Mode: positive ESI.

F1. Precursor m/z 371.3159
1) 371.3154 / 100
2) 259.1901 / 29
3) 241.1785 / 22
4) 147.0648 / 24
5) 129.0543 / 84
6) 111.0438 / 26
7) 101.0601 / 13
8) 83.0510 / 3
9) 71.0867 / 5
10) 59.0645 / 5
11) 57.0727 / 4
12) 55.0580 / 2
[M+H]+ of Di(2-ethylhexyl) adipate (C22H42O4); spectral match. CCCCC(CC)COC(=O)CCCCC(=O)OCC(CC)CCCC. Compound class: Fatty Acyls. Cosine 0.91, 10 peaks. Retention 248 s.
Annotated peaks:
- 371.3154: precursor
- 259.1901: C14H27O4+ (loss of C8H16)
- 241.1785: C14H25O3+ (loss of C8H18O)
- 147.0648: C6H11O4+
- 129.0543: C6H9O3+
- 111.0438: C6H7O2+
- 101.0601: C5H9O2+

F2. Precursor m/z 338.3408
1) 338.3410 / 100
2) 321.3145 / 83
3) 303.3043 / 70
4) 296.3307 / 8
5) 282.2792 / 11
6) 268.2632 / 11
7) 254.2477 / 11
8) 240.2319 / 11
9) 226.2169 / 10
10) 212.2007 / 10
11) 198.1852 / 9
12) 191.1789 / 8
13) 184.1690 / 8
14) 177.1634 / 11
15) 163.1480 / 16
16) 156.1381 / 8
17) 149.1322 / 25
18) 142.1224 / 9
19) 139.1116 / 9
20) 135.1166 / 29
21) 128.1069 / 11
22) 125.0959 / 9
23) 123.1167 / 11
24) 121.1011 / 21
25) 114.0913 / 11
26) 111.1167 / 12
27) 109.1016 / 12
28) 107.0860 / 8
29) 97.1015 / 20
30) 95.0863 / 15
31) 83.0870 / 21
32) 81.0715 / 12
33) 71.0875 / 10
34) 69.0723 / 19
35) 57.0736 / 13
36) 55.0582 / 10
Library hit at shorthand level: FA 22:1 amide | C22H43NO | [M+H]+. Belongs to fatty acid amide. Retention 264 s.
Annotated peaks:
- 338.3410: precursor
- 321.3145: C22H41O+ (loss of NH3)
- 303.3043: C22H39+ (loss of H2O + NH3)
- 254.2477: C16H32NO+ (loss of C6H12)
- 240.2319: C15H30NO+ (loss of C7H14)
- 226.2169: C14H28NO+ (loss of C8H16)
- 212.2007: C13H26NO+ (loss of C9H18)
- 198.1852: C12H24NO+ (loss of C10H20)
- 184.1690: C11H22NO+ (loss of C11H22)
- 177.1634: C13H21+ (loss of C9H23NO)
- 163.1480: C12H19+ (loss of C10H25NO)
- 156.1381: C9H18NO+ (loss of C13H26)
- 149.1322: C11H17+ (loss of C11H27NO)
- 142.1224: C8H16NO+ (loss of C14H28)
- 139.1116: C9H15O+ (loss of C13H29N)
- 135.1166: C10H15+
- 128.1069: C7H14NO+
- 125.0959: C8H13O+
- 123.1167: C9H15+
- 121.1011: C9H13+
- 114.0913: C6H12NO+
- 111.1167: C8H15+
- 109.1016: C8H13+
- 107.0860: C8H11+
- 97.1015: C7H13+
- 95.0863: C7H11+

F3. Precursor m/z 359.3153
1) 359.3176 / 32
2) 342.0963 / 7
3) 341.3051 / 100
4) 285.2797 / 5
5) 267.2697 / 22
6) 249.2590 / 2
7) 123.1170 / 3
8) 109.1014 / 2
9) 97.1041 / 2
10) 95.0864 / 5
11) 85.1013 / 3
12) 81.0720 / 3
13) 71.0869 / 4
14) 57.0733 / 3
Ion formula C21H43O4+; adduct and structure open. Likely class: Glycerolipids. (p = 1.00). Retention 220 s.
Annotated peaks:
- 359.3176: precursor
- 341.3051: C21H41O3+ (loss of H2O)
- 285.2797: C18H37O2+ (loss of C3H6O2)
- 267.2697: C18H35O+ (loss of C3H8O3)
- 95.0864: C7H11+

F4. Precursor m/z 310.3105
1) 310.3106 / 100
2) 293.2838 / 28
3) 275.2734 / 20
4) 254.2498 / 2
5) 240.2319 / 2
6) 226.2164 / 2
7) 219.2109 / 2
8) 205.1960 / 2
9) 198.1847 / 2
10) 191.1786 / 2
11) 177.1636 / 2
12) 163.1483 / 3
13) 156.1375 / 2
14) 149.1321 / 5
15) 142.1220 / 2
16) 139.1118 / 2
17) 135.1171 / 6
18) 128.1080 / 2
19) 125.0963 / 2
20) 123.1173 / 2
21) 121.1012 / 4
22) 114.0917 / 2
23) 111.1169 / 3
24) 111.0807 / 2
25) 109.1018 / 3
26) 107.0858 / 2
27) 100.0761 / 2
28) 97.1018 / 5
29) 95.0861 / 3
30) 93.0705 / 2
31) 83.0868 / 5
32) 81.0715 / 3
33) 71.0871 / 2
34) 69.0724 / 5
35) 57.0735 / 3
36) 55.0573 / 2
Ion formula C20H40NO+; adduct and structure open. (p = 1.00). Retention 208 s.
Annotated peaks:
- 310.3106: precursor
- 293.2838: C20H37O+ (loss of NH3)
- 275.2734: C20H35+ (loss of H2O + NH3)
- 240.2319: C15H30NO+ (loss of C5H10)
- 226.2164: C14H28NO+ (loss of C6H12)
- 198.1847: C12H24NO+ (loss of C8H16)
- 163.1483: C12H19+ (loss of C8H21NO)
- 156.1375: C9H18NO+ (loss of C11H22)
- 149.1321: C11H17+ (loss of C9H23NO)
- 142.1220: C8H16NO+ (loss of C12H24)
- 139.1118: C9H15O+ (loss of C11H25N)
- 135.1171: C10H15+ (loss of C10H25NO)
- 128.1080: C7H14NO+ (loss of C13H26)
- 125.0963: C8H13O+ (loss of C12H27N)
- 123.1173: C9H15+ (loss of C11H25NO)
- 121.1012: C9H13+ (loss of C11H27NO)
- 114.0917: C6H12NO+ (loss of C14H28)
- 111.1169: C8H15+ (loss of C12H25NO)
- 111.0807: C7H11O+ (loss of C13H29N)
- 109.1018: C8H13+
- 107.0858: C8H11+
- 100.0761: C5H10NO+
- 97.1018: C7H13+
- 95.0861: C7H11+
- 93.0705: C7H9+

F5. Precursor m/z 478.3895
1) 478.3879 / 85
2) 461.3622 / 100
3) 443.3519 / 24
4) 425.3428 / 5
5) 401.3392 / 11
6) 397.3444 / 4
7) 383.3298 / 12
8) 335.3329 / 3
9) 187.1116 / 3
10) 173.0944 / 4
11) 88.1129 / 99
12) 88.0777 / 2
Best ion formula, uncertain: C29H52NO4+. (p = 0.73). Retention 258 s.
Annotated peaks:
- 478.3879: precursor
- 461.3622: C29H49O4+ (loss of NH3)
- 443.3519: C29H47O3+ (loss of H2O + NH3)
- 425.3428: C29H45O2+ (loss of 2 H2O + NH3)
- 401.3392: C27H45O2+ (loss of C2H7NO2)
- 383.3298: C27H43O+ (loss of C2H9NO3)
- 88.1129: C5H14N+

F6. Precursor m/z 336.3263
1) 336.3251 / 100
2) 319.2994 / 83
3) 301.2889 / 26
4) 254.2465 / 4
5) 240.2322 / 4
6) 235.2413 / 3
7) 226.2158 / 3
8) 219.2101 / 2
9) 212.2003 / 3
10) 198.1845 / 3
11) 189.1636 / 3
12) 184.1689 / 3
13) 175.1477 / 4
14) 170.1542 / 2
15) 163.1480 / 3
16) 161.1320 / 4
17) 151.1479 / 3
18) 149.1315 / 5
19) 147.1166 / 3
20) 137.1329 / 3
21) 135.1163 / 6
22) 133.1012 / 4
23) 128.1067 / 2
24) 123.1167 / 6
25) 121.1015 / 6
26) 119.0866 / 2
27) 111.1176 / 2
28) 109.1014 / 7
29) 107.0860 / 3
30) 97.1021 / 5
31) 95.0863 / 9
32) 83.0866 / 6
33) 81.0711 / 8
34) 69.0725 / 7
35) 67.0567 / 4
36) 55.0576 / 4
Ion formula C22H42NO+; adduct and structure open. (p = 1.00). Retention 225 s.
Annotated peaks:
- 336.3251: precursor
- 319.2994: C22H39O+ (loss of NH3)
- 301.2889: C22H37+ (loss of H2O + NH3)
- 254.2465: C16H32NO+ (loss of C6H10)
- 240.2322: C15H30NO+ (loss of C7H12)
- 175.1477: C13H19+ (loss of C9H23NO)
- 161.1320: C12H17+ (loss of C10H25NO)
- 149.1315: C11H17+ (loss of C11H25NO)
- 137.1329: C10H17+ (loss of C12H25NO)
- 135.1163: C10H15+
- 133.1012: C10H13+
- 123.1167: C9H15+
- 121.1015: C9H13+
- 109.1014: C8H13+
- 97.1021: C7H13+
- 95.0863: C7H11+

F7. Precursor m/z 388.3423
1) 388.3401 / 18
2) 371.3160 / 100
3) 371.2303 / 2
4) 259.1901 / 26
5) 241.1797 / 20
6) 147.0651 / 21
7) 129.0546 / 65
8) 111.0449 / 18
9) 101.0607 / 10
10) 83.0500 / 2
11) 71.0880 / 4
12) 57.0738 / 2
Ion formula C22H46NO4+; adduct and structure open. Likely class: Fatty Acyls. (p = 1.00). Retention 249 s.
Annotated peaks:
- 388.3401: precursor
- 371.3160: C22H43O4+ (loss of NH3)
- 259.1901: C14H27O4+ (loss of C8H19N)
- 147.0651: C6H11O4+
- 129.0546: C6H9O3+
- 111.0449: C6H7O2+
- 101.0607: C5H9O2+

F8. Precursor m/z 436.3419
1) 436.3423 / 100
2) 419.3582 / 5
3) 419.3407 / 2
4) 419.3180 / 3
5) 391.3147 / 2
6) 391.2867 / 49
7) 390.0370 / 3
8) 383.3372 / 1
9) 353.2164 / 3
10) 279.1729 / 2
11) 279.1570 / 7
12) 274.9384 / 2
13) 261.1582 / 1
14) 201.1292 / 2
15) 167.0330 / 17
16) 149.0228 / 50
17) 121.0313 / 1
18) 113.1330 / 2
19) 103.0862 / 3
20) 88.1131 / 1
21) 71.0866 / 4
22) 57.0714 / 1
C26H46NO4+; most likely C26H42O4 as [M+NH4]+. No structure assigned. Likely class: Benzene and substituted derivatives. (p = 0.92). Retention 199 s.
Annotated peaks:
- 436.3423: precursor
- 419.3180: C26H43O4+ (loss of NH3)
- 391.2867: C24H39O4+ (loss of C2H7N)
- 167.0330: C8H7O4+
- 149.0228: C8H5O3+
- 113.1330: C8H17+

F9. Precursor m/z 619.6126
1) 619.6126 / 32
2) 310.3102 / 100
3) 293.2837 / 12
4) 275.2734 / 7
Ion formula C40H79N2O2+; adduct and structure open. (p = 0.95). Retention 209 s.
Annotated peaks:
- 619.6126: precursor
- 310.3102: C20H40NO+
- 293.2837: C20H37O+
- 275.2734: C20H35+

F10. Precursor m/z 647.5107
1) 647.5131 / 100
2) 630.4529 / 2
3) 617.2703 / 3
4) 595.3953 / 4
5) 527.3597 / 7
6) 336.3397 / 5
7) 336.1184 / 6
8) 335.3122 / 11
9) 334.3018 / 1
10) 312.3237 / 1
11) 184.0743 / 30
Fragments are those of a sphingomyelin. Mass fits SM 30:1;O2, C35H71N2O6P, as [M+H]+. Retention 260 s.
Annotated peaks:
- 647.5131: precursor
- 184.0743: C5H15NO4P+

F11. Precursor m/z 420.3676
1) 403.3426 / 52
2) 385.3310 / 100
C23H50NO5+; most likely C23H46O5 as [M+NH4]+. No structure assigned. (p = 0.95). Retention 206 s.
Candidates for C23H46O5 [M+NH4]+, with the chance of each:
- [3-hydroxy-2,2-bis(hydroxymethyl)propyl] octadecanoate, CCCCCCCCCCCCCCCCCC(=O)OCC(CO)(CO)CO (7%)
- CC(C)CCCCCCCCCCCCCCC(=O)OCC(CO)(CO)CO (5%)
- other (88%)
Annotated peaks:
- 403.3426: C23H47O5+ (loss of NH3)
- 385.3310: C23H45O4+ (loss of H2O + NH3)

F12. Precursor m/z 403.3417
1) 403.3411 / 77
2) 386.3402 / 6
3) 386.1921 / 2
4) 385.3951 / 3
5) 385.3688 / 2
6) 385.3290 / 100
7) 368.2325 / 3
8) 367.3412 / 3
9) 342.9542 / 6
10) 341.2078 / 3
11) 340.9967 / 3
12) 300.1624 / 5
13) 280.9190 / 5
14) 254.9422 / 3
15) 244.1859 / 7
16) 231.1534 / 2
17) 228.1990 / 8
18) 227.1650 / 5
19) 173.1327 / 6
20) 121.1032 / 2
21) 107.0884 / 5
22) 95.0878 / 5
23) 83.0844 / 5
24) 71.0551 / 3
Ion formula C23H47O5+; adduct and structure open. Another ion of the same compound would help confirm this. (p = 0.92). Retention 208 s.
Annotated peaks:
- 403.3411: precursor
- 385.3290: C23H45O4+ (loss of H2O)
- 173.1327: C13H17+

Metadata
Organism: Homo sapiens
Genotype: ACADM knockdown (shACADM6)
Material: cultured cells
Strain: GSC 8-11
Title: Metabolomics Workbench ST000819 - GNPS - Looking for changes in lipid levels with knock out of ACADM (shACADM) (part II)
